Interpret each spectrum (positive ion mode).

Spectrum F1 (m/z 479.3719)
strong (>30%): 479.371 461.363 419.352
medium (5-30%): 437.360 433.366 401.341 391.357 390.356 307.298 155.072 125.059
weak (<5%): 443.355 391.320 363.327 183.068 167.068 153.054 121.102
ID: C29H51O5+; most likely C29H50O5 as [M+H]+. No structure assigned. (p = 0.80). RT 322 s.
Annotated peaks: 121.102 = C9H13+; 125.059 = C7H9O2+; 153.054 = C8H9O3+; 307.298 = C21H39O+ (C8H12O4 lost); 363.327 = C24H43O2+ (C5H8O3 lost); 391.320 = C25H43O3+ (C4H8O2 lost); 391.357 = C26H47O2+ (C3H4O3 lost); 401.341 = C27H45O2+ (C2H6O3 lost); 419.352 = C27H47O3+ (C2H4O2 lost); 433.366 = C28H49O3+ (CH2O2 lost); 437.360 = C27H49O4+ (C2H2O lost); 443.355 = C29H47O3+ (2 H2O lost); 461.363 = C29H49O4+ (H2O lost); 479.371 = precursor

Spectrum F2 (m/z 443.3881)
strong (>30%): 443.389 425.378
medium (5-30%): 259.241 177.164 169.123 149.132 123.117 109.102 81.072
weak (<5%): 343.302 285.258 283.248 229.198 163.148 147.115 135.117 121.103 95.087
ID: The ion is C30H51O2+. (p = 1.00). RT 295 s.
Annotated peaks: 109.102 = C8H13+; 123.117 = C9H15+; 135.117 = C10H15+; 149.132 = C11H17+; 163.148 = C12H19+; 169.123 = C10H17O2+; 177.164 = C13H21+; 259.241 = C19H31+ (C11H20O2 lost); 285.258 = C21H33+ (C9H18O2 lost); 343.302 = C24H39O+ (C6H12O lost); 425.378 = C30H49O+ (H2O lost); 443.389 = precursor

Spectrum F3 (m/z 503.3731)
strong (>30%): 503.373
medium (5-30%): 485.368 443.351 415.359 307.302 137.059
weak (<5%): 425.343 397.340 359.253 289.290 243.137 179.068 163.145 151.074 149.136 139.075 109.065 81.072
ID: The ion is C31H51O5+. (p = 0.98). RT 302 s.
Annotated peaks: 109.065 = C7H9O+; 137.059 = C8H9O2+; 139.075 = C8H11O2+; 243.137 = C16H19O2+; 289.290 = C21H37+; 307.302 = C21H39O+ (C10H12O4 lost); 415.359 = C28H47O2+ (C3H4O3 lost); 425.343 = C29H45O2+ (C2H6O3 lost); 443.351 = C29H47O3+ (C2H4O2 lost); 503.373 = precursor

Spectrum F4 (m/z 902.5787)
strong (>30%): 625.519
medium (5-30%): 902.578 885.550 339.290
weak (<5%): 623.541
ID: C47H85NO13P+; most likely C47H81O13P as [M+NH4]+. No structure assigned. (p = 1.00). RT 321 s.
Annotated peaks: 339.290 = C21H39O3+; 885.550 = C47H82O13P+ (NH3 lost); 902.578 = precursor

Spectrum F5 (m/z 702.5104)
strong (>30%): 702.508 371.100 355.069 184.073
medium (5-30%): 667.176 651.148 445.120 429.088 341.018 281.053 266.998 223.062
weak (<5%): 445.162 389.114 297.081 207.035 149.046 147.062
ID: phosphatidylcholine; PC 30:2; C38H72NO8P; [M+H]+. RT 293 s.
Annotated peaks: 184.073 = C5H15NO4P+; 223.062 = C14H9NO2+•; 702.508 = precursor

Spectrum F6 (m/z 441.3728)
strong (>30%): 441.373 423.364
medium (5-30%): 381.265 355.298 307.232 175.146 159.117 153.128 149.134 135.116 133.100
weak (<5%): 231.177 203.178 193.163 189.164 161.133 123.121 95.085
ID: The ion is C30H49O2+. (p = 1.00). RT 257 s.
Annotated peaks: 95.085 = C7H11+; 149.134 = C11H17+; 153.128 = C10H17O+; 159.117 = C12H15+; 161.133 = C12H17+; 189.164 = C14H21+; 355.298 = C25H39O+ (C5H10O lost); 423.364 = C30H47O+ (H2O lost); 441.373 = precursor

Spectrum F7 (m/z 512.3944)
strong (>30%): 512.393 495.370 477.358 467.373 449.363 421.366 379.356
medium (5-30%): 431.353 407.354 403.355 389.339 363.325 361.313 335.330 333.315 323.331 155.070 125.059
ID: C29H54NO6+; most likely C29H50O6 as [M+NH4]+. No structure assigned. (p = 0.88). RT 229 s.
Annotated peaks: 125.059 = C7H9O2+; 155.070 = C8H11O3+; 323.331 = C22H43O+ (C7H11NO5 lost); 333.315 = C23H41O+ (C6H13NO5 lost); 335.330 = C23H43O+ (C6H11NO5 lost); 363.325 = C24H43O2+ (C5H11NO4 lost); 379.356 = C25H47O2+ (C4H7NO4 lost); 389.339 = C26H45O2+ (C3H9NO4 lost); 403.355 = C27H47O2+ (C2H7NO4 lost); 407.354 = C26H47O3+ (C3H7NO3 lost); 421.366 = C27H49O3+ (C2H5NO3 lost); 431.353 = C28H47O3+ (CH7NO3 lost); 449.363 = C28H49O4+ (CH5NO2 lost); 467.373 = C28H51O5+ (CH3NO lost); 477.358 = C29H49O5+ (H2O + NH3 lost); 495.370 = C29H51O6+ (NH3 lost); 512.393 = precursor

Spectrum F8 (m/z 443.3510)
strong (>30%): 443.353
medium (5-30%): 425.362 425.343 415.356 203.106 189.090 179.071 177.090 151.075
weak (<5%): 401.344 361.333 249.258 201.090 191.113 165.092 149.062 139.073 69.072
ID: The ion is C29H47O3+. (p = 0.98). RT 267 s.
Ranked candidates for C29H46O3 [M+H]+: 21% CC(C)=CCCC(C)=CCCC(C)=CCCC(C)(O)CCc1c(C)c(O)c(C)c(C)c1O; 4% CC(C)=CCCC(C)=CCCC(C)=CCCC(C)(O)CCc1c(C)c(C)c(C)c(O)c1O; 4% CCCCCC=CCC=CCCCCCCCCOCCc1ccc2c(c1)OC(C)(C)O2; 71% something else
Annotated peaks: 151.075 = C9H11O2+; 165.092 = C10H13O2+; 179.071 = C10H11O3+; 189.090 = C12H13O2+; 201.090 = C13H13O2+; 203.106 = C13H15O2+; 249.258 = C18H33+ (C11H14O3 lost); 401.344 = C27H45O2+ (C2H2O lost); 415.356 = C28H47O2+ (CO lost); 425.343 = C29H45O2+ (H2O lost); 443.353 = precursor

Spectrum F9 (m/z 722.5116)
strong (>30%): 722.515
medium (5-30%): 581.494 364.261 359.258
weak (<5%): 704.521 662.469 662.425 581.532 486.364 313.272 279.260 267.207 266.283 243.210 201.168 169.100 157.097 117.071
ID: The ion is C41H73NO7P+. Class: Glycerophospholipids. (p = 0.98). RT 298 s.
Annotated peaks: 243.210 = C18H27+; 266.283 = C18H36N+; 267.207 = C13H32O3P+; 359.258 = C23H35O3+; 581.494 = C39H65O3+ (C2H8NO4P lost); 581.532 = C40H69O2+ (CH4NO5P lost); 662.469 = C39H67O6P+•; 722.515 = precursor

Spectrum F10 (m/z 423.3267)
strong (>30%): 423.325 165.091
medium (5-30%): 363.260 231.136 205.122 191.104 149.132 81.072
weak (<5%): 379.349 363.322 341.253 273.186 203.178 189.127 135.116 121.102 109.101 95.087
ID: The ion is C29H43O2+. (p = 1.00). RT 239 s.
Ranked candidates: 30% Vatiquinone, CC(C)=CCCC(C)=CCCC(C)=CCCC(C)(O)CCC1=C(C)C(=O)C(C)=C(C)C1=O as [M+H-H2O]+; 10% CC(C)=CCCC(C)=CC=CC(C)=CCCC1(C)CCc2c(C)c(O)c(C)c(C)c2O1 as [M+H]+; 60% something else
Annotated peaks: 109.101 = C8H13+; 121.102 = C9H13+; 135.116 = C10H15+; 149.132 = C11H17+; 165.091 = C10H13O2+; 189.127 = C13H17O+; 203.178 = C15H23+; 205.122 = C13H17O2+; 273.186 = C18H25O2+ (C11H18 lost); 423.325 = precursor

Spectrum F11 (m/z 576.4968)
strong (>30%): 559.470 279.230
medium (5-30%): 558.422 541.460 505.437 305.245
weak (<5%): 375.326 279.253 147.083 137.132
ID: C36H66NO4+; most likely C36H62O4 as [M+NH4]+. No structure assigned. (p = 0.95). RT 245 s.
Annotated peaks: 279.230 = C18H31O2+; 505.437 = C36H57O+ (H9NO3 lost); 541.460 = C36H61O3+ (H2O + NH3 lost); 559.470 = C36H63O4+ (NH3 lost)

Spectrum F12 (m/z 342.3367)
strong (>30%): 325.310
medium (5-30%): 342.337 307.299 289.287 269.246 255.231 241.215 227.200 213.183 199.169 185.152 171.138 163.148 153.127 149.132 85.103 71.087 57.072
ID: The ion is C21H44NO2+. (p = 0.99). RT 241 s.
Ranked candidates for C21H40O2 [M+NH4]+: 10% 10-[(1R,2S)-2-octylcyclopropyl]decanoic acid, CCCCCCCCC1CC1CCCCCCCCCC(=O)O; 90% something else
Annotated peaks: 149.132 = C11H17+ (C10H27NO2 lost); 153.127 = C10H17O+ (C11H27NO lost); 163.148 = C12H19+ (C9H25NO2 lost); 171.138 = C10H19O2+ (C11H25N lost); 199.169 = C12H23O2+ (C9H21N lost); 227.200 = C14H27O2+ (C7H17N lost); 241.215 = C15H29O2+ (C6H15N lost); 255.231 = C16H31O2+ (C5H13N lost); 269.246 = C17H33O2+ (C4H11N lost); 307.299 = C21H39O+ (H2O + NH3 lost); 325.310 = C21H41O2+ (NH3 lost); 342.337 = precursor

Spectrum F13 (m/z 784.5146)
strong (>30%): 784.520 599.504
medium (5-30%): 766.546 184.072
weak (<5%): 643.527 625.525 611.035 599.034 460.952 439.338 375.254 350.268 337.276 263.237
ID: [M+H]+ of PS 36:4, C42H74NO10P (rule-based lipid annotation). RT 311 s.
Annotated peaks: 599.504 = C39H67O4+ (C3H8NO6P lost); 784.520 = precursor

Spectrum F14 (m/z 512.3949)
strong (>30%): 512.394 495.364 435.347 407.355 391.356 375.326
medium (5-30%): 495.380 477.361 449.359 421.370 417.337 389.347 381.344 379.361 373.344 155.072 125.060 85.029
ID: C29H54NO6+; most likely C29H50O6 as [M+NH4]+. No structure assigned. (p = 0.92). RT 302 s.
Annotated peaks: 85.029 = C4H5O2+; 125.060 = C7H9O2+; 375.326 = C25H43O2+ (C4H11NO4 lost); 391.356 = C26H47O2+ (C3H7NO4 lost); 407.355 = C26H47O3+ (C3H7NO3 lost); 417.337 = C27H45O3+ (C2H9NO3 lost); 421.370 = C27H49O3+ (C2H5NO3 lost); 435.347 = C27H47O4+ (C2H7NO2 lost); 477.361 = C29H49O5+ (H2O + NH3 lost); 512.394 = precursor

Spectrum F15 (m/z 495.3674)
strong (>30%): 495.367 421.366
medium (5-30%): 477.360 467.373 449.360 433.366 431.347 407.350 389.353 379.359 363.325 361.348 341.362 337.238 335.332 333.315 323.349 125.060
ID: Tentative composition C29H51O6+. (p = 0.54). RT 229 s.
Annotated peaks: 125.060 = C7H9O2+; 333.315 = C23H41O+ (C6H10O5 lost); 335.332 = C23H43O+ (C6H8O5 lost); 337.238 = C20H33O4+ (C9H18O2 lost); 361.348 = C25H45O+ (C4H6O5 lost); 363.325 = C24H43O2+ (C5H8O4 lost); 379.359 = C25H47O2+ (C4H4O4 lost); 407.350 = C26H47O3+ (C3H4O3 lost); 421.366 = C27H49O3+ (C2H2O3 lost); 433.366 = C28H49O3+ (CH2O3 lost); 449.360 = C28H49O4+ (CH2O2 lost); 467.373 = C28H51O5+ (CO lost); 477.360 = C29H49O5+ (H2O lost); 495.367 = precursor

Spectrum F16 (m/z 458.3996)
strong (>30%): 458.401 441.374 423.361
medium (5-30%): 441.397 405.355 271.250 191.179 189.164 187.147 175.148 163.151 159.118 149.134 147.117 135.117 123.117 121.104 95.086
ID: The ion is C30H52NO2+. (p = 1.00). RT 257 s.
Annotated peaks: 95.086 = C7H11+; 123.117 = C9H15+; 135.117 = C10H15+; 147.117 = C11H15+; 159.118 = C12H15+; 175.148 = C13H19+; 187.147 = C14H19+; 189.164 = C14H21+; 191.179 = C14H23+; 423.361 = C30H47O+ (H2O + NH3 lost); 441.374 = C30H49O2+ (NH3 lost); 441.397 = C30H51NO+•; 458.401 = precursor

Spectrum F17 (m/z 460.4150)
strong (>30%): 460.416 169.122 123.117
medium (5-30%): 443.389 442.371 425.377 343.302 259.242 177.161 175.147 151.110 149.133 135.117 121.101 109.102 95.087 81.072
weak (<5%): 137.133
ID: The ion is C30H54NO2+. (p = 1.00). RT 295 s.
Annotated peaks: 109.102 = C8H13+; 121.101 = C9H13+; 123.117 = C9H15+; 135.117 = C10H15+; 137.133 = C10H17+; 149.133 = C11H17+; 169.122 = C10H17O2+; 259.242 = C19H31+; 343.302 = C24H39O+ (C6H15NO lost); 425.377 = C30H49O+ (H2O + NH3 lost); 443.389 = C30H51O2+ (NH3 lost); 460.416 = precursor

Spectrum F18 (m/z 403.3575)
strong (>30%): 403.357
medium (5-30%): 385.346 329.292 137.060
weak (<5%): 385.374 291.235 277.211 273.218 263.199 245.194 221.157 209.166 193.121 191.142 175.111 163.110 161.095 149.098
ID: The ion is C27H47O2+. (p = 0.97). RT 289 s.
Ranked candidates for C27H46O2 [M+H]+: 11% 20S-Hydroxycholesterol, CC(C)CCCC(C)(O)C1CCC2C3CC=C4CC(O)CCC4(C)C3CCC21C; 5% Cc1c(O)ccc2c1CCC(C)(CCCC(C)CCCC(C)CCCC(C)C)O2; 4% delta-Tocopherol, Cc1cc(O)cc2c1OC(C)(CCCC(C)CCCC(C)CCCC(C)C)CC2; 3% 2-hexadecyl-2,8-dimethyl-3,4-dihydrochromen-6-ol, CCCCCCCCCCCCCCCCC1(C)CCc2cc(O)cc(C)c2O1; 77% something else
Annotated peaks: 137.060 = C8H9O2+; 161.095 = C11H13O+; 175.111 = C12H15O+; 191.142 = C13H19O+; 385.346 = C27H45O+ (H2O lost); 403.357 = precursor

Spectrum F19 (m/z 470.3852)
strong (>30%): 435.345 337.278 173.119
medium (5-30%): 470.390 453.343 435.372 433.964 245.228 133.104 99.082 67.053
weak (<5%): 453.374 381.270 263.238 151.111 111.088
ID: The ion is C27H52NO5+. (p = 1.00). RT 257 s.
Annotated peaks: 67.053 = C5H7+; 173.119 = C12H15N+•; 245.228 = C18H29+; 337.278 = C24H35N+•; 435.345 = C27H47O4+ (H2O + NH3 lost); 435.372 = C27H49NO3+•; 470.390 = precursor

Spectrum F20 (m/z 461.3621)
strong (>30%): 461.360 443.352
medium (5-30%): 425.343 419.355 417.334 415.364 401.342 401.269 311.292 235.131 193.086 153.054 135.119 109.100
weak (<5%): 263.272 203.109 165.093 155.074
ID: The ion is C29H49O4+. (p = 0.98). RT 234 s.
Annotated peaks: 109.100 = C8H13+; 153.054 = C8H9O3+; 193.086 = C11H13O3+; 263.272 = C19H35+ (C10H14O4 lost); 401.342 = C27H45O2+ (C2H4O2 lost); 419.355 = C27H47O3+ (C2H2O lost); 425.343 = C29H45O2+ (2 H2O lost); 443.352 = C29H47O3+ (H2O lost); 461.360 = precursor

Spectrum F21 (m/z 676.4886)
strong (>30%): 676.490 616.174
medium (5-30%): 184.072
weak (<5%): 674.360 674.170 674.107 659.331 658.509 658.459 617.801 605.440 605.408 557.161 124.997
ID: [M+H]+ of PC 28:1, C36H70NO8P (rule-based lipid annotation). RT 278 s.
Annotated peaks: 184.072 = C5H15NO4P+; 676.490 = precursor

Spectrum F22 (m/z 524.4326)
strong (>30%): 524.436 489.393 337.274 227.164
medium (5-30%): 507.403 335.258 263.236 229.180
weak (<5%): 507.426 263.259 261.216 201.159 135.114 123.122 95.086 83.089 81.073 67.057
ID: [M+NH4]+ of DG 10:1_18:2, C31H54O5 (rule-based lipid annotation). Chain lengths come from the fragments; sn-positions and double-bond positions are open. RT 314 s.
Annotated peaks: 227.164 = C13H23O3+; 229.180 = C13H25O3+; 263.236 = C18H31O+; 335.258 = C21H35O3+ (C10H23NO2 lost); 337.274 = C21H37O3+ (C10H21NO2 lost); 489.393 = C31H53O4+ (H2O + NH3 lost); 507.403 = C31H55O5+ (NH3 lost); 524.436 = precursor

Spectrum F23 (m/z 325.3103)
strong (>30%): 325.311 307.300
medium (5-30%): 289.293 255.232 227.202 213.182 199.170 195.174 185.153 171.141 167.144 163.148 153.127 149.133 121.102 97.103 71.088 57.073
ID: The ion is C21H41O2+. (p = 0.97). RT 241 s.
Annotated peaks: 121.102 = C9H13+; 149.133 = C11H17+ (C10H24O2 lost); 153.127 = C10H17O+ (C11H24O lost); 163.148 = C12H19+ (C9H22O2 lost); 167.144 = C11H19O+ (C10H22O lost); 185.153 = C11H21O2+ (C10H20 lost); 195.174 = C13H23O+ (C8H18O lost); 199.170 = C12H23O2+ (C9H18 lost); 227.202 = C14H27O2+ (C7H14 lost); 255.232 = C16H31O2+ (C5H10 lost); 307.300 = C21H39O+ (H2O lost); 325.311 = precursor

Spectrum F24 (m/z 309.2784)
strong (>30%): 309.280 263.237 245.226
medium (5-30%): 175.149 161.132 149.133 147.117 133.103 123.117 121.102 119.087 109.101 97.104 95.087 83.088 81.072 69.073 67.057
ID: The ion is C20H37O2+. (p = 1.00). RT 274 s.
Annotated peaks: 109.101 = C8H13+; 119.087 = C9H11+ (C11H26O2 lost); 121.102 = C9H13+ (C11H24O2 lost); 123.117 = C9H15+ (C11H22O2 lost); 147.117 = C11H15+ (C9H22O2 lost); 149.133 = C11H17+ (C9H20O2 lost); 161.132 = C12H17+ (C8H20O2 lost); 245.226 = C18H29+ (C2H8O2 lost); 263.237 = C18H31O+ (C2H6O lost); 309.280 = precursor

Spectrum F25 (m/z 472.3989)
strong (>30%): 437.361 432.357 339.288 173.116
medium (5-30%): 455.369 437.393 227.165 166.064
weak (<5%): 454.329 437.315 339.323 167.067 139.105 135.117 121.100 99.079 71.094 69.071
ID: Head-group and chain ions give diacylglycerol: DG 6:0_18:1, C27H50O5, [M+NH4]+. RT 292 s.
Annotated peaks: 173.116 = C9H17O3+; 227.165 = C13H23O3+; 339.288 = C21H39O3+ (C6H15NO2 lost); 437.361 = C27H49O4+ (H2O + NH3 lost)

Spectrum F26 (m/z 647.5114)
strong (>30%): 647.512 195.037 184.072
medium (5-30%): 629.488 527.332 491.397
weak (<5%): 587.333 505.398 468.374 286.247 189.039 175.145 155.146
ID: SM 30:1;O2, C35H71N2O6P, [M+H]+; sphingomyelin by its class-specific fragments. RT 260 s.
Annotated peaks: 184.072 = C5H15NO4P+; 491.397 = C26H56N2O4P+ (C9H16O2 lost); 647.512 = precursor

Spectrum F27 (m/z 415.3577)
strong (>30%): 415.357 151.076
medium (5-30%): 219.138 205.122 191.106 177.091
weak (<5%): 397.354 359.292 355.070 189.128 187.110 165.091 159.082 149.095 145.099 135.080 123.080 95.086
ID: The ion is C28H47O2+. (p = 0.99). RT 312 s.
Ranked candidates for C28H46O2 [M+H]+: 11% CC(C)=CCCC(C)CCCC(C)CCCC1(C)CCc2cc(O)c(C)c(C)c2O1; 7% CC(C)=CCCC(C)CCCC(C)CCCC1(C)CCc2c(C)c(O)cc(C)c2O1; 82% something else
Annotated peaks: 135.080 = C9H11O+; 151.076 = C9H11O2+; 165.091 = C10H13O2+; 177.091 = C11H13O2+; 191.106 = C12H15O2+; 205.122 = C13H17O2+; 219.138 = C14H19O2+ (C14H28 lost); 415.357 = precursor

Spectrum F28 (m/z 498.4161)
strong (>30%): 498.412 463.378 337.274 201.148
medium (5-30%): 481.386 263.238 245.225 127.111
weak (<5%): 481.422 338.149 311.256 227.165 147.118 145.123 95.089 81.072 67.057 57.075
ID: Head-group and chain ions give diacylglycerol: DG 8:0_18:2, C29H52O5, [M+NH4]+. Double-bond positions are not determined. RT 300 s.
Annotated peaks: 201.148 = C11H21O3+; 227.165 = C13H23O3+; 245.225 = C18H29+; 263.238 = C18H31O+; 337.274 = C21H37O3+ (C8H19NO2 lost); 463.378 = C29H51O4+ (H2O + NH3 lost); 481.386 = C29H53O5+ (NH3 lost); 498.412 = precursor

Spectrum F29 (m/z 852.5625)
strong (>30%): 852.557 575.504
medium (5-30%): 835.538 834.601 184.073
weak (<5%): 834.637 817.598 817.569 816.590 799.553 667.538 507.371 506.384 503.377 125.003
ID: PI 34:2, C43H79O13P, [M+NH4]+; phosphatidylinositol by its class-specific fragments. RT 316 s.
Annotated peaks: 575.504 = C37H67O4+; 835.538 = C43H80O13P+ (NH3 lost); 852.557 = precursor

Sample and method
Organism: Rattus norvegicus
Study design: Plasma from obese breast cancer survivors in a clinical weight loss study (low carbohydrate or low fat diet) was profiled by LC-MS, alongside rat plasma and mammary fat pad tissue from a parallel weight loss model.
Sample metadata: material: mammary gland fat pad; method: QTOF positive mode
Title: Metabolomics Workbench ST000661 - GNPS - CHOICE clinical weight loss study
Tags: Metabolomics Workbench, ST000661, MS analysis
